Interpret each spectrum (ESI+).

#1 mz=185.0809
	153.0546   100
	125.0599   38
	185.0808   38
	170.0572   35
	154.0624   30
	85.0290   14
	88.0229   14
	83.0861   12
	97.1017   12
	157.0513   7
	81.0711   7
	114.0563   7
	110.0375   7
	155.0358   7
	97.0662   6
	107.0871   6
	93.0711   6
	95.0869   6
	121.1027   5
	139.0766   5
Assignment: C9H13O4+; most likely C9H12O4 as [M+H]+. No structure assigned. Class: Phenols. Estimated probability 0.99. tR 0.2 min.
Peak assignments: 83.0861: C6H11+ | 85.0290: C4H5O2+ | 97.1017: C7H13+ | 125.0599: C7H9O2+ | 153.0546: C8H9O3+ | 154.0624: C8H10O3+• | 170.0572: C8H10O4+• | 185.0808: C9H13O4+ precursor

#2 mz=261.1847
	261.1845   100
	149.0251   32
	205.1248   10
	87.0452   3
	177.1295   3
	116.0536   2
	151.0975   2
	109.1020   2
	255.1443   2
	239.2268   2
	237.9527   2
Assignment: Unknown. tR 0.4 min.

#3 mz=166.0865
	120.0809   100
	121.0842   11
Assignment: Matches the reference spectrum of Phenylalanine. Formula C9H11NO2, ion [M+H]+, structure NC(Cc1ccccc1)C(=O)O. No standard was run, so an isomer is possible. Belongs to Organic acids and derivatives > Carboxylic acids and derivatives. tR 0.5 min.
Peak assignments: 120.0809: C8H10N+

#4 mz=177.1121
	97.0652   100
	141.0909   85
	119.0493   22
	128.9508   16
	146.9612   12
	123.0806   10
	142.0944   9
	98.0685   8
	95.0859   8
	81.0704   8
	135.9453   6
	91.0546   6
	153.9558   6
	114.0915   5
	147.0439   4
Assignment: C8H17O4+; most likely C8H16O4 as [M+H]+. No structure assigned. Estimated probability 0.97. tR 0.7 min.
Candidates for C8H16O4 [M+H]+, with the chance of each: CC(O)C1(O)CCC(O)OC1C (in silico) 18% | 2,3-Dihydropyrenophorolic acid, CC(O)CCC(O)CCC(=O)O 4% | none of these 78%
Peak assignments: 81.0704: C6H9+ | 91.0546: C7H7+ | 95.0859: C7H11+ | 97.0652: C6H9O+ | 123.0806: C8H11O+ | 141.0909: C8H13O2+

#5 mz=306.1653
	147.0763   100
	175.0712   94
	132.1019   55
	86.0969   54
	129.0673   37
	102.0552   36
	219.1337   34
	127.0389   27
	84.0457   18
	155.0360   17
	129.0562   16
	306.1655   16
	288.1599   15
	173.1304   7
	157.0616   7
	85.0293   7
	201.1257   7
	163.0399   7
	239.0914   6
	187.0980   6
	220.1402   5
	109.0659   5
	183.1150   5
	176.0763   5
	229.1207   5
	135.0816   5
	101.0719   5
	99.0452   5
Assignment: C12H24N3O6+; most likely C12H23N3O6 as [M+H]+. No structure assigned. Class: Polypeptides. Estimated probability 0.98. tR 0.7 min.
Candidates for C12H23N3O6 [M+H]+, with the chance of each: Ser-Ser-Leu, CC(C)CC(NC(=O)C(CO)NC(=O)C(N)CO)C(=O)O 14% | Ser-Ser-Ile, CCC(C)C(NC(=O)C(CO)NC(=O)C(N)CO)C(=O)O 7% | none of these 79%
Peak assignments: 85.0293: C4H5O2+ | 86.0969: C5H12N+ | 101.0719: C4H9N2O+ | 102.0552: C4H8NO2+ | 127.0389: C6H7O3+ | 132.1019: C6H14NO2+ | 147.0763: C5H11N2O3+ | 157.0616: C6H9N2O3+ | 163.0399: C9H7O3+ | 175.0712: C6H11N2O4+ | 219.1337: C9H19N2O4+ | 306.1655: C12H24N3O6+ precursor

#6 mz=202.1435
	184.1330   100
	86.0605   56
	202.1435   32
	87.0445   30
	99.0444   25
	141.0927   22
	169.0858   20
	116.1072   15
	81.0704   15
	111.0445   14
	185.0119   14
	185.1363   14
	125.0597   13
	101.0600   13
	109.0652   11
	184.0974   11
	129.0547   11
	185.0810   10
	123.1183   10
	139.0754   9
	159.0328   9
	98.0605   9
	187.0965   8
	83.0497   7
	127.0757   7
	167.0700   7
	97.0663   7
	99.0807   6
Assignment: C10H20NO3+; most likely C10H19NO3 as [M+H]+. No structure assigned. Estimated probability 0.94. tR 0.9 min.
Peak assignments: 81.0704: C6H9+ | 83.0497: C5H7O+ | 86.0605: C4H8NO+ | 87.0445: C4H7O2+ | 98.0605: C5H8NO+ | 99.0444: C5H7O2+ | 99.0807: C6H11O+ | 101.0600: C5H9O2+ | 109.0652: C7H9O+ | 111.0445: C6H7O2+ | 116.1072: C6H14NO+ | 125.0597: C7H9O2+ | 127.0757: C7H11O2+ | 129.0547: C6H9O3+ | 139.0754: C8H11O2+ | 184.1330: C10H18NO2+ | 202.1435: C10H20NO3+ precursor

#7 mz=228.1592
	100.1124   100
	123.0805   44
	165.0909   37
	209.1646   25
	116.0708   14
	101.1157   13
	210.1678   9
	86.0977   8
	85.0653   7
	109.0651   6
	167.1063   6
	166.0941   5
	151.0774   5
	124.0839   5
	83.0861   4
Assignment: Composition C12H22NO3+; not identified further. Estimated probability 0.99. tR 1.4 min.
Peak assignments: 83.0861: C6H11+ | 85.0653: C5H9O+ | 100.1124: C6H14N+ | 109.0651: C7H9O+ | 116.0708: C5H10NO2+ | 123.0805: C8H11O+ | 165.0909: C10H13O2+ | 167.1063: C10H15O2+

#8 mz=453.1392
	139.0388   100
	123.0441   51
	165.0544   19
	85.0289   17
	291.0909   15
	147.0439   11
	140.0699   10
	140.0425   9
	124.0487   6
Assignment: C21H25O11+; most likely C21H24O11 as [M+H]+. No structure assigned. Class: Flavonoids. Estimated probability 0.99. tR 1.4 min.
Candidates for C21H24O11 [M+H]+, with the chance of each: Catechin 7-O-glucopyranoside, OCC1OC(Oc2cc(O)c3c(c2)OC(c2ccc(O)c(O)c2)C(O)C3)C(O)C(O)C1O 50% | Catechin-5-O-glucoside, OCC1OC(Oc2cc(O)cc3c2CC(O)C(c2ccc(O)c(O)c2)O3)C(O)C(O)C1O 17% | Catechin 4'-O-glucopyranoside, OCC1OC(Oc2ccc(C3Oc4cc(O)cc(O)c4CC3O)cc2O)C(O)C(O)C1O 7% | Catechin 3'-glucoside, OCC1OC(Oc2cc(C3Oc4cc(O)cc(O)c4CC3O)ccc2O)C(O)C(O)C1O 5% | none of these 21%
Peak assignments: 85.0289: C4H5O2+ | 123.0441: C7H7O2+ | 139.0388: C7H7O3+ | 147.0439: C9H7O2+ | 165.0544: C9H9O3+

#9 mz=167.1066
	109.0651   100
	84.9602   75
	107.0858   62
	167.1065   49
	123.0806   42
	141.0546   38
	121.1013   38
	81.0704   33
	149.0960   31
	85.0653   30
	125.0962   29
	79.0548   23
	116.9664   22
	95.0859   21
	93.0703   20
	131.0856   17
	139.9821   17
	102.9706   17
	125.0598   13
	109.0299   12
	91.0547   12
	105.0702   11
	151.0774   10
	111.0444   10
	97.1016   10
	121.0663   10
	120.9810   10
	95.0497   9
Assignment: C10H15O2+; most likely C10H14O2 as [M+H]+. No structure assigned. Estimated probability 0.90. tR 1.5 min.
Peak assignments: 79.0548: C6H7+ | 81.0704: C6H9+ | 85.0653: C5H9O+ | 91.0547: C7H7+ | 93.0703: C7H9+ | 95.0497: C6H7O+ | 95.0859: C7H11+ | 97.1016: C7H13+ | 105.0702: C8H9+ | 107.0858: C8H11+ | 109.0651: C7H9O+ | 111.0444: C6H7O2+ | 121.1013: C9H13+ | 123.0806: C8H11O+ | 125.0598: C7H9O2+ | 125.0962: C8H13O+ | 131.0856: C10H11+ | 149.0960: C10H13O+ | 167.1065: C10H15O2+ precursor

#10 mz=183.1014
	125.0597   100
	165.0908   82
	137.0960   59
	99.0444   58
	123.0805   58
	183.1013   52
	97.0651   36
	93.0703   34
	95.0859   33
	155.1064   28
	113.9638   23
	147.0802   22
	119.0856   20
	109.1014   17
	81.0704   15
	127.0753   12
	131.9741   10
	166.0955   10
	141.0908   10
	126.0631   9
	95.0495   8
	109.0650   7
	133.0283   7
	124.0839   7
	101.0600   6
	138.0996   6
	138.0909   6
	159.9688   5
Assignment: Composition C10H15O3+; not identified further. Estimated probability 1.00. tR 1.5 min.
Peak assignments: 81.0704: C6H9+ | 93.0703: C7H9+ | 95.0495: C6H7O+ | 95.0859: C7H11+ | 97.0651: C6H9O+ | 99.0444: C5H7O2+ | 101.0600: C5H9O2+ | 109.0650: C7H9O+ | 109.1014: C8H13+ | 119.0856: C9H11+ | 123.0805: C8H11O+ | 125.0597: C7H9O2+ | 127.0753: C7H11O2+ | 137.0960: C9H13O+ | 141.0908: C8H13O2+ | 147.0802: C10H11O+ | 155.1064: C9H15O2+ | 165.0908: C10H13O2+ | 183.1013: C10H15O3+ precursor

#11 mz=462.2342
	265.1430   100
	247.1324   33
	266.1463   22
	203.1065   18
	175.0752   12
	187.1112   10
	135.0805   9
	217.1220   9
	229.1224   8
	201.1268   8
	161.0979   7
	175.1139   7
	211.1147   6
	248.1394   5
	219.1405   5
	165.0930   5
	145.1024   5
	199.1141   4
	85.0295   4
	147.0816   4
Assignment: C21H36NO10+; most likely C21H32O10 as [M+NH4]+. No structure assigned. Estimated probability 0.99. tR 1.6 min.
Candidates for C21H32O10 [M+NH4]+, with the chance of each: dihydrophaseic acid 4-O-glucoside, CC(C=CC1(O)C2(C)COC1(C)CC(OC1OC(CO)C(O)C(O)C1O)C2)=CC(=O)O 28% | CC1C2(OC3OC(CO)C(O)C(O)C3O)CC34CC(=O)OC3(CC(O)C4C)C1(C)CO2 5% | none of these 67%
Peak assignments: 135.0805: C9H11O+ | 175.0752: C11H11O2+ | 187.1112: C13H15O+ | 201.1268: C14H17O+ | 203.1065: C13H15O2+ | 217.1220: C14H17O2+ | 229.1224: C15H17O2+ | 247.1324: C15H19O3+ | 265.1430: C15H21O4+

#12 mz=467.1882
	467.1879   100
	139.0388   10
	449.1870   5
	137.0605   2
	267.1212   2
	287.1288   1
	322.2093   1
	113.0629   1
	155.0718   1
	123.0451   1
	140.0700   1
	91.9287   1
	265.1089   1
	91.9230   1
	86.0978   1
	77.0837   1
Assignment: C21H32NaO10+; most likely C21H32O10 as [M+Na]+. No structure assigned. Class: Prenol lipids. This ion alone may not settle the call. Estimated probability 0.92. tR 1.6 min.
Peak assignments: 123.0451: C7H7O2+ | 137.0605: C8H9O2+ | 139.0388: C7H7O3+ | 267.1212: C12H20NaO5+ | 467.1879: C21H32NaO10+ precursor

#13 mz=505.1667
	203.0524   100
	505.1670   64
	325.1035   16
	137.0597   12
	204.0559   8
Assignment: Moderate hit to Hovetrichoside A, COc1cc(C(CO)C(OC2OC(CO)C(O)C(O)C2O)c2ccc(O)c(OC)c2)ccc1O; C23H30O11 as [M+Na]+. The formula is firmer than the structure. Compound class: Stilbenes. tR 1.7 min.
Peak assignments: 137.0597: C8H9O2+ | 203.0524: C6H12NaO6+ | 325.1035: C17H18NaO5+ | 505.1670: C23H30NaO11+ precursor

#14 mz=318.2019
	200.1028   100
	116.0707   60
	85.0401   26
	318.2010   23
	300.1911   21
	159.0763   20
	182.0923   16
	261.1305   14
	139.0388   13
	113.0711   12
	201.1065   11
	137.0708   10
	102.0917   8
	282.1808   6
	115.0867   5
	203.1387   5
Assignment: Ion formula probably C14H28N3O5+. Estimated probability 0.61. tR 1.7 min.
Peak assignments: 85.0401: C3H5N2O+ | 102.0917: C5H12NO+ | 113.0711: C5H9N2O+ | 115.0867: C5H11N2O+ | 116.0707: C5H10NO2+ | 137.0708: C7H9N2O+ | 139.0388: C7H7O3+ | 159.0763: C6H11N2O3+ | 200.1028: C8H14N3O3+ | 203.1387: C9H19N2O3+ | 282.1808: C14H24N3O3+ | 300.1911: C14H26N3O4+ | 318.2010: C14H28N3O5+ precursor

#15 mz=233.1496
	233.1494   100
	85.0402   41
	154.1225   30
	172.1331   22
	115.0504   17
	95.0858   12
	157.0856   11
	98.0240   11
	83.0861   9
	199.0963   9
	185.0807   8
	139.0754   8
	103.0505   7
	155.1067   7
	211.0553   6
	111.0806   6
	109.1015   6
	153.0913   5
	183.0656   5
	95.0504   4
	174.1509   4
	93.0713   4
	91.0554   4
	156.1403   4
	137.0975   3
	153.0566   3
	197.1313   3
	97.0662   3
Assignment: Composition C10H21N2O4+; not identified further. Estimated probability 0.99. tR 1.7 min.
Peak assignments: 83.0861: C6H11+ | 85.0402: C3H5N2O+ | 95.0858: C7H11+ | 98.0240: C4H4NO2+ | 103.0505: C3H7N2O2+ | 109.1015: C8H13+ | 111.0806: C7H11O+ | 115.0504: C4H7N2O2+ | 139.0754: C8H11O2+ | 153.0913: C9H13O2+ | 154.1225: C9H16NO+ | 155.1067: C9H15O2+ | 157.0856: C8H13O3+ | 172.1331: C9H18NO2+ | 233.1494: C10H21N2O4+ precursor

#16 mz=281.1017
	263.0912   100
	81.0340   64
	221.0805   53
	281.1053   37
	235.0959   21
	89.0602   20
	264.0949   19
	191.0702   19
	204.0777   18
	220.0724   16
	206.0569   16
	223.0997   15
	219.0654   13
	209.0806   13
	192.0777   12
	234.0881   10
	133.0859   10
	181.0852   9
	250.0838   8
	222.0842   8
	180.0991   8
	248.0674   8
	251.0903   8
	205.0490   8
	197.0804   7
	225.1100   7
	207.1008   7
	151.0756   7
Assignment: Composition C14H17O6+; not identified further. Estimated probability 0.99. tR 1.8 min.
Peak assignments: 81.0340: C5H5O+ | 89.0602: C4H9O2+ | 151.0756: C9H11O2+ | 181.0852: C10H13O3+ | 191.0702: C11H11O3+ | 192.0777: C11H12O3+• | 197.0804: C10H13O4+ | 204.0777: C12H12O3+• | 205.0490: C11H9O4+ | 206.0569: C11H10O4+• | 207.1008: C12H15O3+ | 209.0806: C11H13O4+ | 219.0654: C12H11O4+ | 220.0724: C12H12O4+• | 221.0805: C12H13O4+ | 234.0881: C13H14O4+• | 235.0959: C13H15O4+ | 251.0903: C13H15O5+ | 263.0912: C14H15O5+ | 281.1053: C14H17O6+ precursor

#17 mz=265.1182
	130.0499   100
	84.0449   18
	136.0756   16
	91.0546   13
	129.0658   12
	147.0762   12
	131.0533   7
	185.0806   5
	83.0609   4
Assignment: C13H16N2O4, seen as [M+H]+. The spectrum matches Phenylacetylglutamine, C(CC(N)=O)C(NC(=O)Cc1ccccc1)C(=O)O (MSI level 2). A positional isomer or stereoisomer could give the same spectrum. tR 1.8 min.
Peak assignments: 83.0609: C4H7N2+ | 84.0449: C4H6NO+ | 91.0546: C7H7+ benzyl/tropylium | 129.0658: C5H9N2O2+ | 130.0499: C5H8NO3+ | 136.0756: C8H10NO+ | 147.0762: C5H11N2O3+

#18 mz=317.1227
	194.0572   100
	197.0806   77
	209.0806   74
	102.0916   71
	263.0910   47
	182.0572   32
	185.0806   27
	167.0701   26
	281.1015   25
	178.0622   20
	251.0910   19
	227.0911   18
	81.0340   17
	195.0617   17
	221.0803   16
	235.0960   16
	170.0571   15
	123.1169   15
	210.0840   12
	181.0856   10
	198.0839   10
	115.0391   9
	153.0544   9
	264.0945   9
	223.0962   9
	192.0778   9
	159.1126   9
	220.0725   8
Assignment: C14H21O8+; most likely C14H20O8 as [M+H]+. No structure assigned. Estimated probability 0.95. tR 1.8 min.
Peak assignments: 81.0340: C5H5O+ | 115.0391: C5H7O3+ | 123.1169: C9H15+ | 153.0544: C8H9O3+ | 167.0701: C9H11O3+ | 170.0571: C8H10O4+• | 178.0622: C10H10O3+• | 181.0856: C10H13O3+ | 182.0572: C9H10O4+• | 185.0806: C9H13O4+ | 194.0572: C10H10O4+• | 197.0806: C10H13O4+ | 209.0806: C11H13O4+ | 221.0803: C12H13O4+ | 223.0962: C12H15O4+ | 227.0911: C11H15O5+ | 235.0960: C13H15O4+ | 251.0910: C13H15O5+ | 263.0910: C14H15O5+ | 281.1015: C14H17O6+

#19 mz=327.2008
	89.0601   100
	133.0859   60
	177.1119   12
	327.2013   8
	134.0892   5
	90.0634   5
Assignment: Composition C14H31O8+; not identified further. Class: Organooxygen compounds. Estimated probability 1.00. tR 1.8 min.
Peak assignments: 89.0601: C4H9O2+ | 177.1119: C8H17O4+ | 327.2013: C14H31O8+ precursor

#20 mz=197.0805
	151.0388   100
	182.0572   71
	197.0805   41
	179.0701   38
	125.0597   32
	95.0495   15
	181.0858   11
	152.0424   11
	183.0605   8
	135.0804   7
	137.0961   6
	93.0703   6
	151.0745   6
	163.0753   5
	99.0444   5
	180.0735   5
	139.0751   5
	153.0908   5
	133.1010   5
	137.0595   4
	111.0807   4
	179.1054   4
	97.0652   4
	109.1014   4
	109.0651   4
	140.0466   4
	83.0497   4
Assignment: Composition C10H13O4+; not identified further. Estimated probability 1.00. tR 1.9 min.
Peak assignments: 83.0497: C5H7O+ | 93.0703: C7H9+ | 95.0495: C6H7O+ | 97.0652: C6H9O+ | 99.0444: C5H7O2+ | 109.0651: C7H9O+ | 109.1014: C8H13+ | 111.0807: C7H11O+ | 125.0597: C7H9O2+ | 135.0804: C9H11O+ | 137.0595: C8H9O2+ | 139.0751: C8H11O2+ | 151.0388: C8H7O3+ | 151.0745: C9H11O2+ | 153.0908: C9H13O2+ | 179.0701: C10H11O3+ | 182.0572: C9H10O4+• | 197.0805: C10H13O4+ precursor

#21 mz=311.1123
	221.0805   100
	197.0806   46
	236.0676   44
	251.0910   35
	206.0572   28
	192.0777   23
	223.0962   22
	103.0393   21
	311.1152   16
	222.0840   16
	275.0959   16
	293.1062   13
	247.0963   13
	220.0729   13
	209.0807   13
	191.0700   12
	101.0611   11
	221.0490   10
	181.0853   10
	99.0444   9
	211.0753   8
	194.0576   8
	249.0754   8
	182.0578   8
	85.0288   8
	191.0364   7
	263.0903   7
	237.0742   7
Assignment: Composition C15H19O7+; not identified further. Estimated probability 0.99. tR 1.9 min.
Peak assignments: 85.0288: C4H5O2+ | 99.0444: C5H7O2+ | 103.0393: C4H7O3+ | 181.0853: C10H13O3+ | 191.0700: C11H11O3+ | 192.0777: C11H12O3+• | 197.0806: C10H13O4+ | 206.0572: C11H10O4+• | 209.0807: C11H13O4+ | 211.0753: C14H11O2+ | 220.0729: C12H12O4+• | 221.0805: C12H13O4+ | 223.0962: C12H15O4+ | 236.0676: C12H12O5+• | 247.0963: C14H15O4+ | 249.0754: C13H13O5+ | 251.0910: C13H15O5+ | 263.0903: C14H15O5+ | 311.1152: C15H19O7+ precursor

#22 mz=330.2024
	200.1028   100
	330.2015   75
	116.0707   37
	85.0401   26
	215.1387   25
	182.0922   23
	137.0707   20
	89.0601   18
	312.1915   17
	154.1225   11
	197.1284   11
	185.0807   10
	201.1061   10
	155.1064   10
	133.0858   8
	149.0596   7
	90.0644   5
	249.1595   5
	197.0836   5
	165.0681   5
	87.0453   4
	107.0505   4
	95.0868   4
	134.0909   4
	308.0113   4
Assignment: C15H28N3O5+ fits the precursor and fragments; [M+H]+ of C15H27N3O5. Structure not assigned. tR 1.9 min.
Peak assignments: 85.0401: C3H5N2O+ | 89.0601: C4H9O2+ | 116.0707: C5H10NO2+ | 137.0707: C7H9N2O+ | 149.0596: C9H9O2+ | 154.1225: C9H16NO+ | 155.1064: C9H15O2+ | 182.0922: C8H12N3O2+ | 185.0807: C9H13O4+ | 197.1284: C10H17N2O2+ | 200.1028: C8H14N3O3+ | 215.1387: C10H19N2O3+ | 249.1595: C14H21N2O2+ | 312.1915: C15H26N3O4+ | 330.2015: C15H28N3O5+ precursor

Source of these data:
Source given for the study: environmental samples
Mass spectrometer: Q Exactive
Preparation in this study: Surfaces swabbed with prewashed 50% ethanol swabs; extracts analyzed by LC-MS/MS on a Q Exactive in data-dependent mode.
Material: surface swab
Setting: roommates apartment
Extract: 50% ethanol swab
Data set: MS Human Habitat Group 4
Tags: Room, floor, furniture, environment
